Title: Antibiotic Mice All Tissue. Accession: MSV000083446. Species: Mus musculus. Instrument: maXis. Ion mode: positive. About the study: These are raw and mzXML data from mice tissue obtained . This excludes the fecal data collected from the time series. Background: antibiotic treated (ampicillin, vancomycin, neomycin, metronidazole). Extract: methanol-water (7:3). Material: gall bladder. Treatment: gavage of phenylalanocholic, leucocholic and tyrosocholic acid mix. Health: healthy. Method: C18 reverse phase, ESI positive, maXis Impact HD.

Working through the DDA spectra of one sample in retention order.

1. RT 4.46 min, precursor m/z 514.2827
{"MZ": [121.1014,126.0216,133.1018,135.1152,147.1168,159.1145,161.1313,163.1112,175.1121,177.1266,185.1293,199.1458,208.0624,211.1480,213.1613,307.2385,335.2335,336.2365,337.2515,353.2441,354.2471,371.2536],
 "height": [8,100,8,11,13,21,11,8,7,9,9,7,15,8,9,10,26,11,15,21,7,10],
 "annotation": ["","C2H8NO3S+","","C10H15+","C11H15+","","C12H17+","C11H15O+","","C12H17O+","","","C7H14NO4S+","C16H19+","","","C24H31O+","","C24H33O+","C24H33O2+","",""]}
ID: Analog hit: taurohyocholic acid | CC(CCC(=O)NCCS(=O)(=O)O)C1CCC2C3C(O)C(O)C4CC(O)CCC4(C)C3CCC12C | [M+H-H2O]+ | delta +15.9949 | +O. 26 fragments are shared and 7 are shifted. That gives C26H44NO7S+. The link is tentative.

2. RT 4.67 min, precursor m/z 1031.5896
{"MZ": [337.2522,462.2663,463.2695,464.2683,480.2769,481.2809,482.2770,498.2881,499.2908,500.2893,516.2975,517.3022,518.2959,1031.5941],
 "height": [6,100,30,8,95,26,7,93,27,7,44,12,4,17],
 "annotation": ["","","","","","","C22H44NO8S+","","","","","","","C52H91N2O14S2+ precursor"]}
ID: Composition C52H91N2O14S2+; not identified further. (p = 0.94)

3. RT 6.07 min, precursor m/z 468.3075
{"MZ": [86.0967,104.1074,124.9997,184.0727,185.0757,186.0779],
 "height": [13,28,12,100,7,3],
 "annotation": ["C5H12N+","C5H14NO+","C2H6O4P+","C5H15NO4P+","",""]}
ID: lysophosphatidylcholine; LPC 14:0; C22H46NO7P; [M+H]+.

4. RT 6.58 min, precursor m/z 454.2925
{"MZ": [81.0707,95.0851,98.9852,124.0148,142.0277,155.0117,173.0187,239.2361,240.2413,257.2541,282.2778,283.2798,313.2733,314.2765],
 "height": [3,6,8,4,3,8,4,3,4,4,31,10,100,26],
 "annotation": ["","C7H11+","","C2H7NO3P+","","","","","","","C18H36NO+","","C19H37O3+",""]}
ID: Lipid: LPE 16:0 (C21H44NO7P, [M+H]+).

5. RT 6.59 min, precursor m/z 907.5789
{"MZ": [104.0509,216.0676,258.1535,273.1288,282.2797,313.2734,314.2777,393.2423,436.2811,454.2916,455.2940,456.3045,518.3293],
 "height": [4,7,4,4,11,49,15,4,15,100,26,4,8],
 "annotation": ["","","","C8H21N2O8+","","","","","","","","","C26H48NO9+"]}
ID: Composition C42H89N2O14P2+; not identified further. (p = 1.00)

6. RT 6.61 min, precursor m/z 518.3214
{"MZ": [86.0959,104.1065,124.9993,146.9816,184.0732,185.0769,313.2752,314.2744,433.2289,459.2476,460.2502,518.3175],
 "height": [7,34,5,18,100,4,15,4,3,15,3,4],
 "annotation": ["C5H12N+","C5H14NO+","","C2H5NaO4P+","","","C22H35N+•","","","C21H41NaO7P+ loss of C3H9N","","C24H50NNaO7P+ precursor"]}
ID: Composition C24H50NNaO7P+; not identified further. Likely class: Glycerophospholipids. (p = 1.00)

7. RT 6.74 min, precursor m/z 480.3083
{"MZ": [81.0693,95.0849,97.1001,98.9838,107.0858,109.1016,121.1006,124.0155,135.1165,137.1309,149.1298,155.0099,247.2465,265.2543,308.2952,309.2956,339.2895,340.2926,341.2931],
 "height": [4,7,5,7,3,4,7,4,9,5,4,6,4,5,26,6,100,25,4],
 "annotation": ["C6H9+","C7H11+","C7H13+","H4O4P+","","C8H13+","C9H13+","","C10H15+","C10H17+","","C3H8O5P+","","","C20H38NO+","","C21H39O3+","",""]}
ID: Fragments are those of a lysophosphatidylethanolamine. Mass fits LPE 18:1, C23H46NO7P, as [M+H]+.

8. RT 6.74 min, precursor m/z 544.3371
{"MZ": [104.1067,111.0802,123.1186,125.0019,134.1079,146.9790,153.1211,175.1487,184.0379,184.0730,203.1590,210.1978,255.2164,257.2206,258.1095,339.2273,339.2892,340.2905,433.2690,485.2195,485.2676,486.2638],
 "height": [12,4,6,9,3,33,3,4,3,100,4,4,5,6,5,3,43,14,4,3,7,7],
 "annotation": ["C5H14NO+","","","","","","","","","","","","","","","","C21H39O3+","","","","",""]}
ID: Composition C26H52NNaO7P+; not identified further. Likely class: Glycerophospholipids. (p = 0.95)

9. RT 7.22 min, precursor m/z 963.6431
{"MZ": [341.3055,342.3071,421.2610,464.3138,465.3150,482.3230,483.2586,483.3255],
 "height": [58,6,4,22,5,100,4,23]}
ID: Composition C46H97N2O14P2+; not identified further. (p = 0.95)

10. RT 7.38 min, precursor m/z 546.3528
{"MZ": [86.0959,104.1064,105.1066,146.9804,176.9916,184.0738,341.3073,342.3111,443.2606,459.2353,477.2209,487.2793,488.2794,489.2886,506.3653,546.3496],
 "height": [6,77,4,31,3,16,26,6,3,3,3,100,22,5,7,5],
 "annotation": ["C5H12N+","C5H14NO+","","C2H5NaO4P+","","","C24H39N+•","","","","","C23H45NaO7P+ loss of C3H9N","","","","C26H54NNaO7P+ precursor"]}
ID: Level 3: C26H54NO7P | [M+Na]+ | LPC 18:0 or isomer.

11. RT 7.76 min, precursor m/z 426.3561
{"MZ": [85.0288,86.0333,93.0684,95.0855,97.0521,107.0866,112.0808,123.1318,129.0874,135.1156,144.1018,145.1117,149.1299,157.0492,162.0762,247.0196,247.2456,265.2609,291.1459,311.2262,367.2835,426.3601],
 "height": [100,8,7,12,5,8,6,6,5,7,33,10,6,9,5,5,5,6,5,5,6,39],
 "annotation": ["C4H5O2+","","","C7H11+","","","","","","C10H15+","C7H14NO2+","","","C7H9O4+","C6H12NO4+","","","","","","C22H39O4+ loss of C3H9N","C25H48NO4+ precursor"]}
ID: CAR 18:1, C25H47NO4, [M+H]+; acylcarnitine by its class-specific fragments.

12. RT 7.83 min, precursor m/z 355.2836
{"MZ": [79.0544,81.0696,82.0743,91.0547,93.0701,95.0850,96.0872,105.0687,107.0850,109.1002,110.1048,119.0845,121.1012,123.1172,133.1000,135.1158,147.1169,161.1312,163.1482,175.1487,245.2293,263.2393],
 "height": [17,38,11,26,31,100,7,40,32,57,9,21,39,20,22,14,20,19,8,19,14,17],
 "annotation": ["C6H7+","C6H9+","","C7H7+","C7H9+","C7H11+","","C8H9+","C8H11+","C8H13+","","C9H11+","C9H13+","C9H15+","C10H13+","C10H15+","C11H15+","C12H17+","C12H19+","","",""]}
ID: Ion C21H39O4+, likely [M+H]+ of C21H38O4; structure open. Likely class: Fatty Acyls. (p = 0.99)

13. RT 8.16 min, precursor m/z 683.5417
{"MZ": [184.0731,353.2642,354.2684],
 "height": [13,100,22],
 "annotation": ["C9H12O4+•","C19H38NaO4+",""]}
ID: Composition C38H76NaO8+; not identified further. (p = 0.95)

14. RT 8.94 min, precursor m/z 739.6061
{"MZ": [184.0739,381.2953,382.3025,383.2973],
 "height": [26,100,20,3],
 "annotation": ["","C21H42NaO4+","",""]}
ID: Composition C42H84NaO8+; not identified further. (p = 0.96)

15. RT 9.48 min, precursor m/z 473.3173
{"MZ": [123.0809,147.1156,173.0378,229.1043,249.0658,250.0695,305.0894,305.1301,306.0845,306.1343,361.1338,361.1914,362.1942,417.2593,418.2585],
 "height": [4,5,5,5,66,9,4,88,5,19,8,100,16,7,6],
 "annotation": ["","C11H15+","","","C13H14O3P+","","","C17H22O3P+","","","","C21H30O3P+","","",""]}
ID: Ion C29H46O3P+, likely [M+H]+ of C29H45O3P; structure open. (p = 0.93).
Structure candidates for C29H45O3P [M+H]+, most likely first: CC(C)(C)c1ccc(OP(C)(=O)Oc2ccc(C(C)(C)C)cc2C(C)(C)C)c(C(C)(C)C)c1: 0.25; bis(2,4-ditert-butylphenyl) methyl phosphite, COP(Oc1ccc(C(C)(C)C)cc1C(C)(C)C)Oc1ccc(C(C)(C)C)cc1C(C)(C)C: 0.14; Cc1cc(C(C)(C)C)c(OP(O)Oc2ccc(C(C)(C)C)cc2C(C)(C)C)c(C(C)(C)C)c1: 0.11; not listed: 0.50

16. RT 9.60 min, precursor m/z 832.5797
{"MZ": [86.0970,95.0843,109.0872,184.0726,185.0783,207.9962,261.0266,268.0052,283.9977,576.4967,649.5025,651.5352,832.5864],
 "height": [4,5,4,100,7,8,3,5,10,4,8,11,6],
 "annotation": ["","C7H11+","","C5H15NO4P+","","","","","","","","","C48H83NO8P+ precursor"]}
ID: PC 40:7, C48H82NO8P, [M+H]+; phosphatidylcholine by its class-specific fragments.

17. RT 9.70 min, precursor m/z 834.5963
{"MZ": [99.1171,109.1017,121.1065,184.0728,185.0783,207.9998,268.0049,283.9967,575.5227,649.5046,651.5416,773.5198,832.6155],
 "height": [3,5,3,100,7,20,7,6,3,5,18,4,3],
 "annotation": ["","","","C5H15NO4P+","","C5H7NO6P+","","","","","C40H76O4P+","",""]}
ID: Level 3: PC 40:6 | C48H84NO8P | [M+H]+.

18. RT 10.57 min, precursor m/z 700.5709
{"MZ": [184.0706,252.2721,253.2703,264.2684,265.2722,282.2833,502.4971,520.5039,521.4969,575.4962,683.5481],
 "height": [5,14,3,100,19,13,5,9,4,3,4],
 "annotation": ["","","","C18H34N+","","","C34H64NO+","C34H66NO2+","","",""]}
ID: Level 3: HexCer 18:1;O2/16:0 | C40H77NO8 | [M+H]+.

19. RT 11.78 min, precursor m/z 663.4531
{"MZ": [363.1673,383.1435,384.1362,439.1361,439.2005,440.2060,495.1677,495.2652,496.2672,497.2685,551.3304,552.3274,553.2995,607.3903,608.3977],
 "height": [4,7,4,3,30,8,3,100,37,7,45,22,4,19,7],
 "annotation": ["","","","","C26H32O4P+","","","C30H40O4P+","","","","","","C38H56O4P+ loss of C4H8",""]}
ID: C42H63O4P, seen as [M+H]+. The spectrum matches Tris(2,4-di-tert-butylphenyl)phosphate, CC(C)(C)c1ccc(OP(=O)(Oc2ccc(C(C)(C)C)cc2C(C)(C)C)Oc2ccc(C(C)(C)C)cc2C(C)(C)C)c(C(C)(C)C)c1 (MSI level 2).

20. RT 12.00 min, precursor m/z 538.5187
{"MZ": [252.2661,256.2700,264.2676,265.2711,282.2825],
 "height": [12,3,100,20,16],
 "annotation": ["C17H34N+","","C18H34N+","",""]}
ID: [M+H]+ of Cer 18:1;O2/16:0, C34H67NO3; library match, given at the level the spectrum supports. Double-bond positions are not determined.

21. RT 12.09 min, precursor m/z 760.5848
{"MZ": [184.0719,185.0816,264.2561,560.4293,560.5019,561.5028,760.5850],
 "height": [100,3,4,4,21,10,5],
 "annotation": ["C5H15NO4P+","","","","C36H66NO3+","","C42H83NO8P+ precursor"]}
ID: Fragments are those of a phosphatidylcholine. Mass fits PC 34:1, C42H82NO8P, as [M+H]+.

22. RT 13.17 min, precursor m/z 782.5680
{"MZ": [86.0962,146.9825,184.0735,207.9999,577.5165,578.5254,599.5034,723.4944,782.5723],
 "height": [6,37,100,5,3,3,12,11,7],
 "annotation": ["C5H12N+","C4H4O4P+","","","","","C39H67O4+","C39H73NaO8P+ loss of C3H9N","C42H82NNaO8P+ precursor"]}
ID: Composition C42H82NNaO8P+; not identified further. Likely class: Glycerophospholipids. (p = 0.97)
